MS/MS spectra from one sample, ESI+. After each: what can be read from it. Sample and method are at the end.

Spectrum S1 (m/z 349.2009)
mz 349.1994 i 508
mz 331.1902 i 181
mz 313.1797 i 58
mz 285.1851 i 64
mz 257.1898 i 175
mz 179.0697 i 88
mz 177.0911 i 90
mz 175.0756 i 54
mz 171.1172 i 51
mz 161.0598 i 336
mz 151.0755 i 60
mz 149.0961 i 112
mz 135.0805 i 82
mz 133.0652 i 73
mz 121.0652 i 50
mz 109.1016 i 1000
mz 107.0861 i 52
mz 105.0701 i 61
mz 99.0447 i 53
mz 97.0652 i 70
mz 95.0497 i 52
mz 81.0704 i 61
Unknown. tR 434 s.

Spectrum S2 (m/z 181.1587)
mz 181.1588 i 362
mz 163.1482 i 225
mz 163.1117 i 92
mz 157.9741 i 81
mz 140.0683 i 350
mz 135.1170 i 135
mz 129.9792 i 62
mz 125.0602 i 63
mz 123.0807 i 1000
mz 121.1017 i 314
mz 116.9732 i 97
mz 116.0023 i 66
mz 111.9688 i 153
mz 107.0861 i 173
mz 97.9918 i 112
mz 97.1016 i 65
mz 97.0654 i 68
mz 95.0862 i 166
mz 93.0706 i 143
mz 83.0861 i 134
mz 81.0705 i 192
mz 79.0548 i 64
Ion formula C12H21O+; adduct and structure open. tR 445 s.
Peak assignments: 181.1588 = C12H21O+ precursor; 163.1482 = C12H19+; 135.1170 = C10H15+; 123.0807 = C8H11O+; 121.1017 = C9H13+; 107.0861 = C8H11+; 97.1016 = C7H13+; 97.0654 = C6H9O+; 95.0862 = C7H11+; 93.0706 = C7H9+; 83.0861 = C6H11+; 81.0705 = C6H9+; 79.0548 = C6H7+

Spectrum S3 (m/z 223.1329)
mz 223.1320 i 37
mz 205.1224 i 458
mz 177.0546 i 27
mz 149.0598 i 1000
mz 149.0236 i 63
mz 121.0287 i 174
Ion formula C13H19O3+; adduct and structure open. Class: Organooxygen compounds. tR 438 s.
Peak assignments: 223.1320 = C13H19O3+ precursor; 205.1224 = C13H17O2+; 149.0598 = C9H9O2+; 121.0287 = C7H5O2+

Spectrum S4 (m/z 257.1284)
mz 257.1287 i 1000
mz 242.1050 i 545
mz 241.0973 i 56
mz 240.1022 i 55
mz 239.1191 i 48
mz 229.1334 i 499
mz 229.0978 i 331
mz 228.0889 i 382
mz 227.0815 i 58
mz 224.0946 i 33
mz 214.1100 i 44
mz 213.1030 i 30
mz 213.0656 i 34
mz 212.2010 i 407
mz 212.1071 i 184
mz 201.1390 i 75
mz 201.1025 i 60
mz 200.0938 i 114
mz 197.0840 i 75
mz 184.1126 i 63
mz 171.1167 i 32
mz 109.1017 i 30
Ion formula C15H17N2O2+; adduct and structure open. tR 439 s.
Peak assignments: 257.1287 = C15H17N2O2+ precursor; 242.1050 = C14H14N2O2+•; 241.0973 = C14H13N2O2+; 240.1022 = C15H14NO2+; 239.1191 = C15H15N2O+; 229.1334 = C14H17N2O+; 229.0978 = C13H13N2O2+; 228.0889 = C13H12N2O2+•; 227.0815 = C13H11N2O2+; 213.1030 = C13H13N2O+; 213.0656 = C12H9N2O2+; 212.1071 = C14H14NO+; 201.1390 = C13H17N2+; 201.1025 = C12H13N2O+; 197.0840 = C13H11NO+•; 184.1126 = C13H14N+; 171.1167 = C13H15+; 109.1017 = C8H13+

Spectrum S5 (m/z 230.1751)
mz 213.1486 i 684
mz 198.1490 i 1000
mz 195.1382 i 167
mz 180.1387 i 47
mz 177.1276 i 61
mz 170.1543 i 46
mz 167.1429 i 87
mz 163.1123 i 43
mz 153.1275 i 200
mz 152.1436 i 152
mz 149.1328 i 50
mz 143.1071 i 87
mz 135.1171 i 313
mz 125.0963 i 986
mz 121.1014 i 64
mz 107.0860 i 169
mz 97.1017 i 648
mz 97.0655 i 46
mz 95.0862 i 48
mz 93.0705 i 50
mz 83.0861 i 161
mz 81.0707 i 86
Ion formula C12H24NO3+; adduct and structure open. tR 446 s.
Peak assignments: 213.1486 = C12H21O3+; 198.1490 = C11H20NO2+; 195.1382 = C12H19O2+; 180.1387 = C11H18NO+; 177.1276 = C12H17O+; 170.1543 = C10H20NO+; 167.1429 = C11H19O+; 163.1123 = C11H15O+; 153.1275 = C10H17O+; 152.1436 = C10H18N+; 149.1328 = C11H17+; 143.1071 = C8H15O2+; 135.1171 = C10H15+; 125.0963 = C8H13O+; 121.1014 = C9H13+; 107.0860 = C8H11+; 97.1017 = C7H13+; 97.0655 = C6H9O+; 95.0862 = C7H11+; 93.0705 = C7H9+; 83.0861 = C6H11+; 81.0707 = C6H9+

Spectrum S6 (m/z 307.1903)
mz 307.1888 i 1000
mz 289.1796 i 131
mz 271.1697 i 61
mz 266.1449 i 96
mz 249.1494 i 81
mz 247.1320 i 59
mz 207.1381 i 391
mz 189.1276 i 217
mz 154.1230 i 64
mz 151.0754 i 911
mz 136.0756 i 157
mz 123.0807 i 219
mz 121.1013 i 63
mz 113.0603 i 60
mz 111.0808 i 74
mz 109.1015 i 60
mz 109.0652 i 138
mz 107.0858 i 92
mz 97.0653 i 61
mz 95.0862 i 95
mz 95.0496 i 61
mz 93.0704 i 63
No confident match or formula. tR 431 s.

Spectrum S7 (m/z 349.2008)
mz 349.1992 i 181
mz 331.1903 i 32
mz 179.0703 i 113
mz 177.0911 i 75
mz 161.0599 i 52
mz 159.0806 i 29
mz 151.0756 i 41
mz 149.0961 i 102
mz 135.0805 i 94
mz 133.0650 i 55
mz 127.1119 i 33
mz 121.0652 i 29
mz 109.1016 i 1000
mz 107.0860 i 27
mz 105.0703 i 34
C20H29O5+; most likely C20H28O5 as [M+H]+. No structure assigned. tR 440 s.
Peak assignments: 349.1992 = C20H29O5+ precursor; 179.0703 = C10H11O3+; 177.0911 = C11H13O2+; 161.0599 = C10H9O2+; 151.0756 = C9H11O2+; 149.0961 = C10H13O+; 135.0805 = C9H11O+; 133.0650 = C9H9O+; 109.1016 = C8H13+

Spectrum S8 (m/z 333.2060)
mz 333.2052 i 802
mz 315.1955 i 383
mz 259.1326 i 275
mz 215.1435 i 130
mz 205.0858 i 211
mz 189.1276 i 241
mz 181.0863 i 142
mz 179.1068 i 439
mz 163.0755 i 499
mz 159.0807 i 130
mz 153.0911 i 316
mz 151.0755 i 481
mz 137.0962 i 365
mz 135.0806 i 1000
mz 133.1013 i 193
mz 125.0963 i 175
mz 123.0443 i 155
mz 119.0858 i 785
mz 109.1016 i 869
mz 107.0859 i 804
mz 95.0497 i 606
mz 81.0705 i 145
Ion formula C20H29O4+; adduct and structure open. tR 447 s.
Peak assignments: 333.2052 = C20H29O4+ precursor; 315.1955 = C20H27O3+; 259.1326 = C16H19O3+; 215.1435 = C15H19O+; 205.0858 = C12H13O3+; 189.1276 = C13H17O+; 181.0863 = C10H13O3+; 179.1068 = C11H15O2+; 163.0755 = C10H11O2+; 159.0807 = C11H11O+; 153.0911 = C9H13O2+; 151.0755 = C9H11O2+; 137.0962 = C9H13O+; 135.0806 = C9H11O+; 133.1013 = C10H13+; 125.0963 = C8H13O+; 123.0443 = C7H7O2+; 119.0858 = C9H11+; 109.1016 = C8H13+; 107.0859 = C8H11+; 95.0497 = C6H7O+; 81.0705 = C6H9+

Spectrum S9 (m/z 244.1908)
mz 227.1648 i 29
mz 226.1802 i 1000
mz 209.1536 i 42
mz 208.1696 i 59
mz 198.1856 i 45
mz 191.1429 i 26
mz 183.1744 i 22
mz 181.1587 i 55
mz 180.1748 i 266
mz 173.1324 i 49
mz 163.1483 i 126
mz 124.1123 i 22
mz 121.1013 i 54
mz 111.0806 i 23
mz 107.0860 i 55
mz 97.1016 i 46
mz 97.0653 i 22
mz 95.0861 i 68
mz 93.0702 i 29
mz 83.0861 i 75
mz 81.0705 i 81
C13H26NO3+; most likely C13H25NO3 as [M+H]+. No structure assigned. tR 449 s.
Ranked candidates for C13H25NO3 [M+H]+: 13-amino-13-oxotridecanoic acid, NC(=O)CCCCCCCCCCCC(=O)O (in silico) (21%); none of these (79%)
Peak assignments: 226.1802 = C13H24NO2+; 209.1536 = C13H21O2+; 208.1696 = C13H22NO+; 198.1856 = C12H24NO+; 181.1587 = C12H21O+; 180.1748 = C12H22N+; 173.1324 = C13H17+; 163.1483 = C12H19+; 121.1013 = C9H13+; 107.0860 = C8H11+; 97.1016 = C7H13+; 95.0861 = C7H11+; 83.0861 = C6H11+; 81.0705 = C6H9+

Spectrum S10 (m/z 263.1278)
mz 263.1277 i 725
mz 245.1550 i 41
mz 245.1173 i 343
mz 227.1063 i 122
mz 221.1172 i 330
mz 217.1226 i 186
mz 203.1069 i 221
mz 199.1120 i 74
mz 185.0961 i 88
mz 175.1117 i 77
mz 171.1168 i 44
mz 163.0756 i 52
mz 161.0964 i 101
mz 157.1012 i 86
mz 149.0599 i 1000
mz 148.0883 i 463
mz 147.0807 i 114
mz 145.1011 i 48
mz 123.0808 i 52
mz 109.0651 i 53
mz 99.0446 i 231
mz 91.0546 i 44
Ion formula C15H19O4+; adduct and structure open. tR 446 s.
Peak assignments: 263.1277 = C15H19O4+ precursor; 245.1173 = C15H17O3+; 227.1063 = C15H15O2+; 221.1172 = C13H17O3+; 217.1226 = C14H17O2+; 203.1069 = C13H15O2+; 199.1120 = C14H15O+; 185.0961 = C13H13O+; 175.1117 = C12H15O+; 171.1168 = C13H15+; 163.0756 = C10H11O2+; 161.0964 = C11H13O+; 157.1012 = C12H13+; 149.0599 = C9H9O2+; 148.0883 = C10H12O+•; 147.0807 = C10H11O+; 145.1011 = C11H13+; 123.0808 = C8H11O+; 109.0651 = C7H9O+; 99.0446 = C5H7O2+; 91.0546 = C7H7+

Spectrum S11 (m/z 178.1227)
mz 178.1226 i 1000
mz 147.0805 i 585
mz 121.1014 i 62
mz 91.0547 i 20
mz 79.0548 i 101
Ion formula C11H16NO+; adduct and structure open. tR 442 s.
Peak assignments: 178.1226 = C11H16NO+ precursor; 147.0805 = C10H11O+; 121.1014 = C9H13+; 79.0548 = C6H7+

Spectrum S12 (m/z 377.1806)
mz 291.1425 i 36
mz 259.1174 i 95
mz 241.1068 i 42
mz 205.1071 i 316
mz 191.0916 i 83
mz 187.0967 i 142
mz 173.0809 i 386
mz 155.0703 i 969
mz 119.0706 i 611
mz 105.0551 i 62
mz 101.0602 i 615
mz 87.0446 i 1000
C17H29O9+; most likely C17H28O9 as [M+H]+. No structure assigned. tR 451 s.
Peak assignments: 259.1174 = C12H19O6+; 241.1068 = C12H17O5+; 205.1071 = C9H17O5+; 191.0916 = C8H15O5+; 187.0967 = C9H15O4+; 173.0809 = C8H13O4+; 155.0703 = C8H11O3+; 119.0706 = C5H11O3+; 105.0551 = C4H9O3+; 101.0602 = C5H9O2+; 87.0446 = C4H7O2+

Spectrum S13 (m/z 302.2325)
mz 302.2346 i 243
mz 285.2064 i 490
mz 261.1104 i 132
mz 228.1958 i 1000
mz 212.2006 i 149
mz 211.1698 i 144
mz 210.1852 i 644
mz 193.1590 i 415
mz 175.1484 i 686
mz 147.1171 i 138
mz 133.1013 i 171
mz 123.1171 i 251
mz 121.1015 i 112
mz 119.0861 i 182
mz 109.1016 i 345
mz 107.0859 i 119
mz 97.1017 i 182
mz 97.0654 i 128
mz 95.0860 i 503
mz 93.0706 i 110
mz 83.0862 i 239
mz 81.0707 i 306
Ion formula C16H32NO4+; adduct and structure open. tR 446 s.
Peak assignments: 302.2346 = C16H32NO4+ precursor; 285.2064 = C16H29O4+; 228.1958 = C13H26NO2+; 212.2006 = C13H26NO+; 211.1698 = C13H23O2+; 210.1852 = C13H24NO+; 193.1590 = C13H21O+; 175.1484 = C13H19+; 147.1171 = C11H15+; 133.1013 = C10H13+; 123.1171 = C9H15+; 121.1015 = C9H13+; 119.0861 = C9H11+; 109.1016 = C8H13+; 107.0859 = C8H11+; 97.1017 = C7H13+; 97.0654 = C6H9O+; 95.0860 = C7H11+; 93.0706 = C7H9+; 83.0862 = C6H11+; 81.0707 = C6H9+

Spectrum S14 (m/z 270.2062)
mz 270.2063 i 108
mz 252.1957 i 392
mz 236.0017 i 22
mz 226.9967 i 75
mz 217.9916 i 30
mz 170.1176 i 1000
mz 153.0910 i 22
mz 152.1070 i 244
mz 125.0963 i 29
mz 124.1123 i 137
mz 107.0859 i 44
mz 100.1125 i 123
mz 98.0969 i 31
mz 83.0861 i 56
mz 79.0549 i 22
C15H28NO3+; most likely C15H27NO3 as [M+H]+. No structure assigned. tR 451 s.
Peak assignments: 270.2063 = C15H28NO3+ precursor; 252.1957 = C15H26NO2+; 170.1176 = C9H16NO2+; 152.1070 = C9H14NO+; 124.1123 = C8H14N+; 107.0859 = C8H11+; 100.1125 = C6H14N+; 83.0861 = C6H11+

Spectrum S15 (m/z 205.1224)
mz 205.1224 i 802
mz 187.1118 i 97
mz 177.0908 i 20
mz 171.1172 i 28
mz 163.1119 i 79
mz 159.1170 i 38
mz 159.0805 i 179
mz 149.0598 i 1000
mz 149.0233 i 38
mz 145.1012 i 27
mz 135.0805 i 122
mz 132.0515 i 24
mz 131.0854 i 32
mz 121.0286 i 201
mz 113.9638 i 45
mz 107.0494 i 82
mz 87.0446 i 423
Ion formula C13H17O2+; adduct and structure open. tR 437 s.
Peak assignments: 205.1224 = C13H17O2+ precursor; 187.1118 = C13H15O+; 163.1119 = C11H15O+; 159.0805 = C11H11O+; 149.0598 = C9H9O2+; 135.0805 = C9H11O+; 121.0286 = C7H5O2+; 107.0494 = C7H7O+; 87.0446 = C4H7O2+

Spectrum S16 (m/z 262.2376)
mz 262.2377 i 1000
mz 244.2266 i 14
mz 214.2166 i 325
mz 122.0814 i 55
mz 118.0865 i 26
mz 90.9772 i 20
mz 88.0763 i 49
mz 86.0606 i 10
Ion formula C14H32NO3+; adduct and structure open. tR 451 s.
Peak assignments: 262.2377 = C14H32NO3+ precursor; 214.2166 = C13H28NO+; 122.0814 = C4H12NO3+; 118.0865 = C5H12NO2+; 88.0763 = C4H10NO+

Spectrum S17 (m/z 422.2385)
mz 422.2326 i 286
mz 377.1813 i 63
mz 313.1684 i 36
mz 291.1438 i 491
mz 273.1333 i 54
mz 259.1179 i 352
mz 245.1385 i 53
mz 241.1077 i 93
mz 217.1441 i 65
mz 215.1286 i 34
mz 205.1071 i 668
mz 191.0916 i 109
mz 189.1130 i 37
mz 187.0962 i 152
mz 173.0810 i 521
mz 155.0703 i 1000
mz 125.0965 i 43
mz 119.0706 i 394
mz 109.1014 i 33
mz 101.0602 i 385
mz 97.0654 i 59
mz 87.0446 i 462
C19H36NO9+; most likely C19H32O9 as [M+NH4]+. No structure assigned. tR 449 s.
Peak assignments: 377.1813 = C17H29O9+; 291.1438 = C13H23O7+; 273.1333 = C13H21O6+; 259.1179 = C12H19O6+; 245.1385 = C12H21O5+; 217.1441 = C11H21O4+; 205.1071 = C9H17O5+; 191.0916 = C8H15O5+; 187.0962 = C9H15O4+; 173.0810 = C8H13O4+; 155.0703 = C8H11O3+; 125.0965 = C8H13O+; 119.0706 = C5H11O3+; 101.0602 = C5H9O2+; 97.0654 = C6H9O+; 87.0446 = C4H7O2+

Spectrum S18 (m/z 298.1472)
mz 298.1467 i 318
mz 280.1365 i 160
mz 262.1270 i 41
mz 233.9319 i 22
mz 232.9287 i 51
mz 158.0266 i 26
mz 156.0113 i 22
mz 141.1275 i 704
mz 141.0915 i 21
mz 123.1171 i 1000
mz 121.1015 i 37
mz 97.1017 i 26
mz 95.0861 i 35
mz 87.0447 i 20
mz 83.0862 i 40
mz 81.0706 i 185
Best ion formula, uncertain: C15H24NO3S+. tR 428 s.
Peak assignments: 298.1467 = C15H24NO3S+ precursor; 280.1365 = C15H22NO2S+; 262.1270 = C15H20NOS+; 141.1275 = C9H17O+; 123.1171 = C9H15+; 83.0862 = C6H11+; 81.0706 = C6H9+

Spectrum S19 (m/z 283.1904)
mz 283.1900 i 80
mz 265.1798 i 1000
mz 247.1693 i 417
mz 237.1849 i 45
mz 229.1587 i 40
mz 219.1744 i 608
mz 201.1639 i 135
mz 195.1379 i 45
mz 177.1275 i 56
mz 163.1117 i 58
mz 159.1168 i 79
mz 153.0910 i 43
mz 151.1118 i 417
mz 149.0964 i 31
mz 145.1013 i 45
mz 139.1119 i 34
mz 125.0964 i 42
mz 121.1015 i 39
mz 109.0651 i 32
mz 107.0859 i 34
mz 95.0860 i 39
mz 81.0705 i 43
C16H27O4+; most likely C16H26O4 as [M+H]+. No structure assigned. tR 426 s.
Peak assignments: 283.1900 = C16H27O4+ precursor; 265.1798 = C16H25O3+; 247.1693 = C16H23O2+; 237.1849 = C15H25O2+; 229.1587 = C16H21O+; 219.1744 = C15H23O+; 201.1639 = C15H21+; 195.1379 = C12H19O2+; 177.1275 = C12H17O+; 163.1117 = C11H15O+; 153.0910 = C9H13O2+; 151.1118 = C10H15O+; 145.1013 = C11H13+; 125.0964 = C8H13O+; 81.0705 = C6H9+

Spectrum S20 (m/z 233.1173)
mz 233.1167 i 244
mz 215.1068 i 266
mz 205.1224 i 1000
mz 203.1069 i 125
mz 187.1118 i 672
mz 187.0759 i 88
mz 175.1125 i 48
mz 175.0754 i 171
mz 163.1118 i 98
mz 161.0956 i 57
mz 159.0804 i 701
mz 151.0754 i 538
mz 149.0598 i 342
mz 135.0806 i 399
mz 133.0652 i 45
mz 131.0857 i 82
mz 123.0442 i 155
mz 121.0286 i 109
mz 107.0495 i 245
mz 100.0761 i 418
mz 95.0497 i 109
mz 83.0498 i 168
Ion formula C14H17O3+; adduct and structure open. tR 436 s.
Ranked candidates for C14H18O4 [M+H-H2O]+: 2-(4-ethoxyphenyl)oxane-3-carboxylic acid, CCOc1ccc(C2OCCCC2C(=O)O)cc1 (13%); none of these (87%)
Peak assignments: 233.1167 = C14H17O3+ precursor; 215.1068 = C14H15O2+; 205.1224 = C13H17O2+; 203.1069 = C13H15O2+; 187.1118 = C13H15O+; 187.0759 = C12H11O2+; 175.1125 = C12H15O+; 175.0754 = C11H11O2+; 163.1118 = C11H15O+; 161.0956 = C11H13O+; 159.0804 = C11H11O+; 151.0754 = C9H11O2+; 149.0598 = C9H9O2+; 135.0806 = C9H11O+; 133.0652 = C9H9O+; 131.0857 = C10H11+; 123.0442 = C7H7O2+; 121.0286 = C7H5O2+; 107.0495 = C7H7O+; 95.0497 = C6H7O+; 83.0498 = C5H7O+

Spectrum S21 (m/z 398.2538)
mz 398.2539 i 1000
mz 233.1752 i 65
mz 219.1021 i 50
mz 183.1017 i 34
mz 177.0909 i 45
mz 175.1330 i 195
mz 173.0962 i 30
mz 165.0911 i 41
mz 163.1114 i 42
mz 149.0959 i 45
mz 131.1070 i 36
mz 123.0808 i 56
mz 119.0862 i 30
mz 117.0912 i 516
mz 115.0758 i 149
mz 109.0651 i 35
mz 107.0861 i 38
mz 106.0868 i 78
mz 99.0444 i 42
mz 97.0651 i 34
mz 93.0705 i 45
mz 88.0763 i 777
Best ion formula, uncertain: C21H36NO6+. tR 439 s.
Peak assignments: 398.2539 = C21H36NO6+ precursor; 233.1752 = C12H25O4+; 183.1017 = C10H15O3+; 177.0909 = C11H13O2+; 175.1330 = C9H19O3+; 165.0911 = C10H13O2+; 163.1114 = C11H15O+; 149.0959 = C10H13O+; 131.1070 = C7H15O2+; 123.0808 = C8H11O+; 117.0912 = C6H13O2+; 115.0758 = C6H11O2+; 109.0651 = C7H9O+; 107.0861 = C8H11+; 106.0868 = C4H12NO2+; 99.0444 = C5H7O2+; 97.0651 = C6H9O+; 93.0705 = C7H9+; 88.0763 = C4H10NO+

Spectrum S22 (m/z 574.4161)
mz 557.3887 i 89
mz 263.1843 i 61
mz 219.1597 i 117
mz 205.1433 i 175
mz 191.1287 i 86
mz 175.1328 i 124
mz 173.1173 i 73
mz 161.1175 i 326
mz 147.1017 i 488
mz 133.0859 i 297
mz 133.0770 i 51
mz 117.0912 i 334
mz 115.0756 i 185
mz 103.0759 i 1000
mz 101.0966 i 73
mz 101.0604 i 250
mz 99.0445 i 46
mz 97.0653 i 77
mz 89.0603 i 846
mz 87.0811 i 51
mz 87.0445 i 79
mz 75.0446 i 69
C27H60NO11+; most likely C27H56O11 as [M+NH4]+. No structure assigned. tR 429 s.
Peak assignments: 219.1597 = C11H23O4+; 205.1433 = C10H21O4+; 191.1287 = C9H19O4+; 175.1328 = C9H19O3+; 173.1173 = C9H17O3+; 161.1175 = C8H17O3+; 147.1017 = C7H15O3+; 133.0859 = C6H13O3+; 117.0912 = C6H13O2+; 115.0756 = C6H11O2+; 103.0759 = C5H11O2+; 101.0966 = C6H13O+; 101.0604 = C5H9O2+; 99.0445 = C5H7O2+; 97.0653 = C6H9O+; 89.0603 = C4H9O2+; 87.0811 = C5H11O+; 87.0445 = C4H7O2+; 75.0446 = C3H7O2+

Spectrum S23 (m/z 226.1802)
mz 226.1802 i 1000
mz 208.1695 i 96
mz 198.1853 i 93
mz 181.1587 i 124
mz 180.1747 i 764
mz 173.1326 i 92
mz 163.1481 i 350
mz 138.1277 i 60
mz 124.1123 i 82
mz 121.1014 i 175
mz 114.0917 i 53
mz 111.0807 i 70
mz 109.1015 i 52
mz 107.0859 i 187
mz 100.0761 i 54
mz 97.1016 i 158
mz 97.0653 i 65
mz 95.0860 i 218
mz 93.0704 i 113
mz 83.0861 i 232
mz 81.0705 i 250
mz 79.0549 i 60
Level 3: related to the [M+H-H2O]+ ion of Brassylic acid, O=C(O)CCCCCCCCCCCC(=O)O, with +HN -O (-0.9840 Da). (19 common, 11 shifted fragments) Ion formula C13H24NO2+. Reads as O replaced by NH (such as acid to amide). The link is tentative. tR 442 s.
Peak assignments: 226.1802 = C13H24NO2+ precursor; 208.1695 = C13H22NO+; 181.1587 = C12H21O+; 180.1747 = C12H22N+; 173.1326 = C13H17+; 163.1481 = C12H19+; 138.1277 = C9H16N+; 124.1123 = C8H14N+; 121.1014 = C9H13+; 114.0917 = C6H12NO+; 111.0807 = C7H11O+; 109.1015 = C8H13+; 107.0859 = C8H11+; 100.0761 = C5H10NO+; 97.1016 = C7H13+; 97.0653 = C6H9O+; 95.0860 = C7H11+; 93.0704 = C7H9+; 83.0861 = C6H11+; 81.0705 = C6H9+; 79.0549 = C6H7+

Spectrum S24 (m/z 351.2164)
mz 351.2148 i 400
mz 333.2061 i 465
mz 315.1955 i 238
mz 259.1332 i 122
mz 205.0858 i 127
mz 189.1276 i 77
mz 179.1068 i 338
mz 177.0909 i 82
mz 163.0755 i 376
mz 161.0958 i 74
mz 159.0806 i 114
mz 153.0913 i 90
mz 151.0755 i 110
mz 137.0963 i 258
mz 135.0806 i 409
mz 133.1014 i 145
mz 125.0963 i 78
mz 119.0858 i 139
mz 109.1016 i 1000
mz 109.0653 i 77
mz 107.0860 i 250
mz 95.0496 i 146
Ion formula C20H31O5+; adduct and structure open. tR 447 s.
Peak assignments: 351.2148 = C20H31O5+ precursor; 333.2061 = C20H29O4+; 315.1955 = C20H27O3+; 205.0858 = C12H13O3+; 189.1276 = C13H17O+; 179.1068 = C11H15O2+; 177.0909 = C11H13O2+; 163.0755 = C10H11O2+; 161.0958 = C11H13O+; 159.0806 = C11H11O+; 153.0913 = C9H13O2+; 151.0755 = C9H11O2+; 137.0963 = C9H13O+; 135.0806 = C9H11O+; 133.1014 = C10H13+; 125.0963 = C8H13O+; 119.0858 = C9H11+; 109.1016 = C8H13+; 109.0653 = C7H9O+; 107.0860 = C8H11+; 95.0496 = C6H7O+

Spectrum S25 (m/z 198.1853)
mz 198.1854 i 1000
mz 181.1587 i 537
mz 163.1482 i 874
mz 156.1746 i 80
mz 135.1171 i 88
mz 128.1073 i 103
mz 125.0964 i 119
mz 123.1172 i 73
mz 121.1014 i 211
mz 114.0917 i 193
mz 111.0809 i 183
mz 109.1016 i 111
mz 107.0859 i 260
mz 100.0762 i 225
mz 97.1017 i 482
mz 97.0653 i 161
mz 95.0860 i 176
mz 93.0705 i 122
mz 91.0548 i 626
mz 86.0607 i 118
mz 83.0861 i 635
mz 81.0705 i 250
Level 3: related to the [M+H-H2O]+ ion of 3-hydroxylauric acid, CCCCCCCCCC(O)CC(=O)O, with +HN -O (-0.9840 Da). (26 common, 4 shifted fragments) That gives C12H24NO+. Likely change: O replaced by NH (such as acid to amide). The scaffold is a hypothesis. tR 443 s.
Peak assignments: 198.1854 = C12H24NO+ precursor; 181.1587 = C12H21O+; 163.1482 = C12H19+; 135.1171 = C10H15+; 128.1073 = C7H14NO+; 125.0964 = C8H13O+; 123.1172 = C9H15+; 121.1014 = C9H13+; 114.0917 = C6H12NO+; 111.0809 = C7H11O+; 109.1016 = C8H13+; 107.0859 = C8H11+; 100.0762 = C5H10NO+; 97.1017 = C7H13+; 97.0653 = C6H9O+; 95.0860 = C7H11+; 93.0705 = C7H9+; 86.0607 = C4H8NO+; 83.0861 = C6H11+; 81.0705 = C6H9+

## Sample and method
Species: Pseudo-nitzschia delicatissima
MS platform: Q Exactive
Study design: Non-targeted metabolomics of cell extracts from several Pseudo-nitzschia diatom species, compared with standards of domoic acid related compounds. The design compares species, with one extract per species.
Preparation in this study: Cells extracted with 20% MeOH; supernatants enriched and desalted by PPL solid phase extraction. Q Exactive, top5 DDA MS/MS, positive mode.
Run details: material: cell extract; extract: 20% methanol; method: Q Exactive, positive mode, top5 DDA
Title: Pseudonitzschia Cell Extracts 191228
